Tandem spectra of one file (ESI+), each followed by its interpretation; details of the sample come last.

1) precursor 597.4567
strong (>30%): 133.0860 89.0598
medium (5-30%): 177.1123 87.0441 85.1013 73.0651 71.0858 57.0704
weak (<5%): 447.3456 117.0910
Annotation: C31H65O10+; most likely C31H64O10 as [M+H]+. No structure assigned. Class: Organooxygen compounds. Estimated probability 0.99. Elutes at 5.1 min.
Peaks: 57.0704 = C4H9+; 71.0858 = C5H11+; 73.0651 = C4H9O+; 85.1013 = C6H13+; 87.0441 = C4H7O2+; 89.0598 = C4H9O2+; 117.0910 = C6H13O2+; 133.0860 = C6H13O3+; 177.1123 = C8H17O4+
Structure candidates for C31H64O10 [M+H]+, most likely first: 29% CCCCCCCCCCCCCOCCOCCOCCOCCOCCOCCOCCOCCOCCO; 6% CC(C)CCCCCCCCCCOCCOCCOCCOCCOCCOCCOCCOCCOCCO; 3% CCCCCCCCCCC(C)COCCOCCOCCOCCOCCOCCOCCOCCOCCO; 62% other

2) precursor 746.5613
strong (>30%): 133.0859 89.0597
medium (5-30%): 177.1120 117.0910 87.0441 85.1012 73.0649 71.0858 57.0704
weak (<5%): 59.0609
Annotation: C37H80NO13+; most likely C37H76O13 as [M+NH4]+. No structure assigned. Class: Organooxygen compounds. Estimated probability 0.96. Elutes at 5.1 min.
Peaks: 57.0704 = C4H9+; 71.0858 = C5H11+; 73.0649 = C4H9O+; 85.1012 = C6H13+; 87.0441 = C4H7O2+; 89.0597 = C4H9O2+; 117.0910 = C6H13O2+; 133.0859 = C6H13O3+; 177.1120 = C8H17O4+
Structure candidates for C37H76O13 [M+NH4]+, most likely first: 30% CCCCCCCCCCCCCOCCOCCOCCOCCOCCOCCOCCOCCOCCOCCOCCOCCO; 6% CC(C)CCCCCCCCCCOCCOCCOCCOCCOCCOCCOCCOCCOCCOCCOCCOCCO; 64% other

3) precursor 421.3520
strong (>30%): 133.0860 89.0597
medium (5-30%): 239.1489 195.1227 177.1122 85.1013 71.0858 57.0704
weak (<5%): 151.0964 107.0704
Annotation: C23H49O6+; most likely C23H48O6 as [M+H]+. No structure assigned. Class: Organooxygen compounds. Estimated probability 0.99. Elutes at 5.1 min.
Peaks: 57.0704 = C4H9+; 71.0858 = C5H11+; 85.1013 = C6H13+; 151.0964 = C6H15O4+; 195.1227 = C8H19O5+; 239.1489 = C10H23O6+
Structure candidates for C23H48O6 [M+H]+, most likely first: 48% 2-[2-[2-[2-(2-tridecoxyethoxy)ethoxy]ethoxy]ethoxy]ethanol, CCCCCCCCCCCCCOCCOCCOCCOCCOCCO; 52% other

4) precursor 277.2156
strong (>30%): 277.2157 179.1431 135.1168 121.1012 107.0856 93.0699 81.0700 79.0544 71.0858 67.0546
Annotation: Composition C18H29O2+; not identified further. May be an in-source fragment. Estimated probability 1.00. Elutes at 5.1 min.
Peaks: 67.0546 = C5H7+; 71.0858 = C5H11+; 79.0544 = C6H7+; 81.0700 = C6H9+; 93.0699 = C7H9+; 107.0856 = C8H11+; 121.1012 = C9H13+; 135.1168 = C10H15+; 179.1431 = C12H19O+; 277.2157 = C18H29O2+ (precursor)

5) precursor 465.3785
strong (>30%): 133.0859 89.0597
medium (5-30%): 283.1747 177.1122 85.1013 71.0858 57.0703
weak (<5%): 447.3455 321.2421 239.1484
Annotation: C25H53O7+; most likely C25H52O7 as [M+H]+. No structure assigned. Class: Organooxygen compounds. Estimated probability 0.97. Elutes at 5.2 min.
Peaks: 57.0703 = C4H9+; 71.0858 = C5H11+; 85.1013 = C6H13+; 283.1747 = C12H27O7+
Structure candidates for C25H52O7 [M+H]+, most likely first: 30% CCCCCCCCCCCCCOCCOCCOCCOCCOCCOCCO; 12% CC(C)CCCCCCCCCCOCCOCCOCCOCCOCCOCCO; 58% other

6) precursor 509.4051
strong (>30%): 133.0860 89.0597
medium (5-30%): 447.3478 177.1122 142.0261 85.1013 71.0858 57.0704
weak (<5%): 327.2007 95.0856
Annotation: C27H57O8+; most likely C27H56O8 as [M+H]+. No structure assigned. Class: Organooxygen compounds. Estimated probability 0.97. Elutes at 5.2 min.
Peaks: 57.0704 = C4H9+; 71.0858 = C5H11+; 85.1013 = C6H13+; 95.0856 = C7H11+; 327.2007 = C14H31O8+
Structure candidates for C27H56O8 [M+H]+, most likely first: 30% CCCCCCCCCCCCCOCCOCCOCCOCCOCCOCCOCCO; 10% CC(C)CCCCCCCCCCOCCOCCOCCOCCOCCOCCOCCO; 60% other

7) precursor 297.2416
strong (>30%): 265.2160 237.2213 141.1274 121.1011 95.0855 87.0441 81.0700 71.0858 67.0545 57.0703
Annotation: Composition C18H33O3+; not identified further. Estimated probability 1.00. Elutes at 5.2 min.
Peaks: 57.0703 = C4H9+; 67.0545 = C5H7+; 71.0858 = C5H11+; 81.0700 = C6H9+; 87.0441 = C4H7O2+; 95.0855 = C7H11+; 121.1011 = C9H13+; 141.1274 = C9H17O+; 237.2213 = C16H29O+; 265.2160 = C17H29O2+

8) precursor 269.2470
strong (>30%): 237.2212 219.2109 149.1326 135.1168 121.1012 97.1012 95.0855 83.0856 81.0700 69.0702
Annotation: Composition C17H33O2+; not identified further. Class: Fatty Acyls. Estimated probability 1.00. Elutes at 5.2 min.
Peaks: 69.0702 = C5H9+; 81.0700 = C6H9+; 83.0856 = C6H11+; 95.0855 = C7H11+; 97.1012 = C7H13+; 121.1012 = C9H13+; 135.1168 = C10H15+; 219.2109 = C16H27+; 237.2212 = C16H29O+
Structure candidates for C17H34O3 [M+H-H2O]+, most likely first: 7% methyl 7-hydroxyhexadecanoate, CCCCCCCCCC(O)CCCCCC(=O)OC; 7% methyl 10-hydroxyhexadecanoate, CCCCCCC(O)CCCCCCCCC(=O)OC; 6% methyl 8-hydroxyhexadecanoate, CCCCCCCCC(O)CCCCCCC(=O)OC; 5% methyl 6-hydroxyhexadecanoate, CCCCCCCCCCC(O)CCCCC(=O)OC; 3% methyl 9-hydroxyhexadecanoate, CCCCCCCC(O)CCCCCCCC(=O)OC; 72% other

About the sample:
Source given for the study: environmental samples
MS platform: Q Exactive
Study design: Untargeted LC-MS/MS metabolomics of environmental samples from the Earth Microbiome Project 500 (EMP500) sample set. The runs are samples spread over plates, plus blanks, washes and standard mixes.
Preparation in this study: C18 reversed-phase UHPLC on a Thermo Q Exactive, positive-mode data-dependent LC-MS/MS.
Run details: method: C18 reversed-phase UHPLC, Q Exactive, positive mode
Data set: EMP 500 Metabolomics
